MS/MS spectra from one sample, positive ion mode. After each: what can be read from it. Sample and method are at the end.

add_spectrum(id=1, precursor=432.3470, charge_state="1+", msms=[(95.0856,24,"C7H11+"),(98.0964,28,"C6H12N+"),(105.0700,10),(107.0855,16,"C8H11+"),(112.1121,19,"C7H14N+"),(121.1011,13,"C9H13+"),(126.1278,12,"C8H16N+"),(138.1278,14,"C9H16N+"),(140.1070,88,"C8H14NO+"),(145.1012,15,"C11H13+"),(147.1168,17,"C11H15+"),(159.1169,16,"C12H15+"),(161.1325,60,"C12H17+"),(162.1278,204,"C11H16N+"),(163.1118,13,"C11H15O+"),(166.1224,17,"C10H16NO+"),(215.1797,12),(255.2106,32,"C19H27+"),(273.2210,52,"C19H29O+"),(396.3263,57,"C27H42NO+"),(414.3368,291,"C27H44NO2+"),(432.3474,999,"C27H46NO3+ (precursor)")])
Interpretation: The ion is C27H46NO3+. Class: Steroids and steroid derivatives. (p = 1.00). Retention 8.3 min.

add_spectrum(id=2, precursor=146.1653, charge_state="1+", msms=[(72.0811,999,"C4H10N+ (*CCCCN)"),(75.0919,62,"C3H11N2+"),(84.0809,56),(112.1121,320),(119.0493,39),(123.9644,218),(129.1387,132,"C7H17N2+"),(146.1653,113,"C7H20N3+ (precursor)")])
Interpretation: Putatively spermidine (C7H19N3, [M+H]+): NCCCCNCCCN. Class: Organic nitrogen compounds > Organonitrogen compounds. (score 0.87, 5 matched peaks). Retention 8.0 min.

add_spectrum(id=3, precursor=576.3898, charge_state="1+", msms=[(81.0701,16,"C6H9+"),(84.0809,200,"C5H10N+"),(85.0286,35,"C4H5O2+"),(91.0391,30,"C3H7O3+"),(95.0856,19,"C7H11+"),(97.0285,28,"C5H5O2+"),(105.0700,22,"C8H9+"),(107.0856,27,"C8H11+"),(112.0758,385,"C6H10NO+"),(121.1013,18,"C9H13+"),(124.1122,40,"C8H14N+"),(131.0858,19,"C10H11+"),(135.1171,16,"C10H15+"),(140.1073,23,"C8H14NO+"),(142.1227,17,"C8H16NO+"),(145.1013,25,"C11H13+"),(147.1169,42,"C11H15+"),(159.1171,27,"C12H15+"),(161.1327,93,"C12H17+"),(173.1328,21,"C13H17+"),(255.2108,96,"C19H27+"),(576.3901,999,"C33H54NO7+ (precursor)")])
Interpretation: Ion formula probably C33H54NO7+. (p = 0.76). Retention 8.3 min.

add_spectrum(id=4, precursor=178.1228, charge_state="1+", msms=[(91.0542,383,"C7H7+"),(119.0492,758,"C8H7O+"),(146.0318,28),(150.0548,54),(172.9523,72),(178.1227,999,"C11H16NO+ (precursor)")])
Interpretation: The ion is C11H16NO+. (p = 1.00). Retention 8.0 min.
Ranked candidates for C11H16NO [M]+: [(E)-2-(4-hydroxyphenyl)ethenyl]-trimethylazanium, C[N+](C)(C)C=Cc1ccc(O)cc1 (12%) | trimethyl(phenacyl)azanium, C[N+](C)(C)CC(=O)c1ccccc1 (10%) | trimethyl-(4-methylbenzoyl)azanium, Cc1ccc(C(=O)[N+](C)(C)C)cc1 (6%) | (2-formylphenyl)methyl-trimethylazanium, C[N+](C)(C)Cc1ccccc1C=O (5%) | other (67%)

add_spectrum(id=5, precursor=316.2116, charge_state="1+", msms=[(81.0700,111,"C6H9+"),(84.0809,77,"C5H10N+"),(102.0914,999,"C5H12NO+"),(115.0390,48,"C5H7O3+"),(123.1168,203,"C9H15+"),(128.1069,40,"C7H14NO+"),(316.2117,398,"C16H30NO5+ (precursor)")])
Interpretation: Likely formula C16H29NO5 ([M+H]+, ion C16H30NO5+). Class: Fatty Acyls. (p = 0.91). Retention 7.7 min.
Ranked candidates for C16H29NO5 [M+H]+: COC(=O)CCC(=O)OCCN1C(C)(C)CC(O)CC1(C)C (11%) | CC1(C)CC(OC(=O)CCCC(=O)O)CC(C)(C)N1CCO (in silico) (3%) | COC(=O)CCC(=O)OC1CC(C)(C)N(CCO)C(C)(C)C1 (in silico) (3%) | other (83%)

add_spectrum(id=6, precursor=265.1545, charge_state="1+", msms=[(72.0811,608,"C4H10N+"),(84.0809,50),(89.1074,32,"C4H13N2+"),(117.0335,50,"C8H5O+"),(120.0808,86),(145.0285,295,"C9H5O2+"),(149.0598,33),(163.0392,33),(166.0865,74),(177.0547,999,"C10H9O3+"),(248.1281,87,"C14H18NO3+"),(265.1546,168,"C14H21N2O3+ (precursor)")])
Interpretation: Tentative: Feruloylputrescine (C14H20N2O3, [M+H]+), C(CN)CCNC(=O)C=Cc1ccc(O)c(OC)c1, or a close isomer. (Phenylpropanoids and polyketides > Cinnamic acids and derivatives). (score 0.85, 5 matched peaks). Retention 7.8 min.

add_spectrum(id=7, precursor=178.1227, charge_state="1+", msms=[(89.0386,33,"C7H5+"),(90.0420,83),(91.0543,407,"C7H7+"),(117.0336,55),(118.0369,226),(119.0492,774,"C8H7O+"),(136.0476,33),(145.0285,50),(146.0319,406),(150.0548,30),(150.0637,76),(172.9524,107),(178.1228,999,"C11H16NO+ (precursor)")])
Interpretation: The ion is C11H16NO+. (p = 0.97). Retention 8.2 min.
Ranked candidates for C11H16NO [M]+: trimethyl-(4-methylbenzoyl)azanium, Cc1ccc(C(=O)[N+](C)(C)C)cc1 (21%) | (2-formylphenyl)methyl-trimethylazanium, C[N+](C)(C)Cc1ccccc1C=O (17%) | [(E)-2-(4-hydroxyphenyl)ethenyl]-trimethylazanium, C[N+](C)(C)C=Cc1ccc(O)cc1 (9%) | (4-formylphenyl)methyl-trimethylazanium, C[N+](C)(C)Cc1ccc(C=O)cc1 (6%) | trimethyl(phenacyl)azanium, C[N+](C)(C)CC(=O)c1ccccc1 (5%) | other (42%)

add_spectrum(id=8, precursor=321.1922, charge_state="1+", msms=[(70.0655,62,"C4H8N+"),(72.0811,84,"C4H10N+"),(84.0809,83,"C5H10N+"),(114.1026,56,"C5H12N3+"),(117.0336,50,"C8H5O+"),(128.1183,271,"C6H14N3+"),(129.1023,30),(145.0285,406,"C9H5O2+"),(177.0547,999,"C10H9O3+"),(247.1441,75,"C14H19N2O2+"),(248.1281,80,"C14H18NO3+"),(265.1545,52,"C14H21N2O3+"),(290.1500,31),(293.0905,83),(304.1651,66,"C16H22N3O3+"),(321.1920,617,"C16H25N4O3+ (precursor)")])
Interpretation: Likely formula C16H24N4O3 ([M+H]+, ion C16H25N4O3+). Class: Cinnamic acids and derivatives. (p = 0.94). Retention 7.8 min.
Ranked candidates for C16H24N4O3 [M+H]+: CN=C(N)NCCCCNC(=O)C=Cc1ccc(O)c(OC)c1 (in silico) (20%) | other (80%)

add_spectrum(id=9, precursor=592.3846, charge_state="1+", msms=[(81.0700,29,"C6H9+"),(85.0285,31,"C4H5O2+"),(91.0390,32,"C3H7O3+"),(95.0855,32,"C7H11+"),(97.0286,27,"C5H5O2+"),(98.0964,29,"C6H12N+"),(109.1012,19,"C8H13+"),(112.1120,21,"C7H14N+"),(121.1013,20,"C9H13+"),(131.0857,22,"C10H11+"),(133.1014,25,"C10H13+"),(138.1279,20,"C9H16N+"),(140.1070,111,"C8H14NO+"),(145.1011,25,"C11H13+"),(147.1166,28,"C11H15+"),(157.1012,67,"C12H13+"),(159.1169,34,"C12H15+"),(162.1278,248,"C11H16N+"),(253.1950,69,"C19H25+"),(556.3630,28,"C33H50NO6+"),(574.3740,186,"C33H52NO7+"),(592.3848,999,"C33H54NO8+ (precursor)")])
Interpretation: The ion is C33H54NO8+. Class: Steroids and steroid derivatives. (p = 1.00). Retention 8.3 min.

add_spectrum(id=10, precursor=328.2957, charge_state="1+", msms=[(70.0654,45,"C4H8N+"),(72.0811,53,"C4H10N+"),(84.0809,999,"C5H10N+"),(86.0965,35),(110.0965,97,"C7H12N+"),(127.1118,48,"C8H15O+"),(128.1070,214,"C7H14NO+"),(141.1386,46,"C8H17N2+"),(184.1697,398,"C11H22NO+"),(215.2121,34),(255.2430,73,"C15H31N2O+"),(267.2429,56,"C16H31N2O+"),(284.2693,211,"C16H34N3O+"),(310.2846,56,"C18H36N3O+"),(311.2688,33),(328.2955,131,"C18H38N3O2+ (precursor)")])
Interpretation: The ion is C18H38N3O2+. (p = 0.97). Retention 7.8 min.

add_spectrum(id=11, precursor=295.1015, charge_state="1+", msms=[(71.0131,65,"C3H3O2+"),(73.0287,999,"C3H5O2+"),(85.0285,537,"C4H5O2+"),(87.0442,54,"C4H7O2+"),(97.0285,676,"C5H5O2+"),(109.0287,36),(115.0390,690,"C5H7O3+"),(127.0390,143,"C6H7O3+"),(133.0496,124,"C5H9O4+"),(145.0496,145,"C6H9O4+"),(241.0707,30)])
Interpretation: The ion is C11H19O9+. (p = 1.00). Retention 8.3 min.

add_spectrum(id=12, precursor=576.3884, charge_state="1+", msms=[(84.0809,44,"C5H10N+"),(91.0391,22),(112.0757,44,"C6H10NO+"),(147.1168,23),(161.1324,27,"C12H17+"),(162.1278,673,"C11H16N+"),(255.2110,36,"C19H27+"),(558.3792,115,"C33H52NO6+"),(576.3896,999,"C33H54NO7+ (precursor)")])
Interpretation: Ion formula probably C33H54NO7+. (p = 0.53). Retention 8.4 min.

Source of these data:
Species: Solanum lycopersicum
Mass spectrometer: Q Exactive
Extract: methanol-water (1:1)
Method: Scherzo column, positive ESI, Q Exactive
Time: 24h
Material: Seedling
Title: Tomato Endophyte Positive Mode
Repository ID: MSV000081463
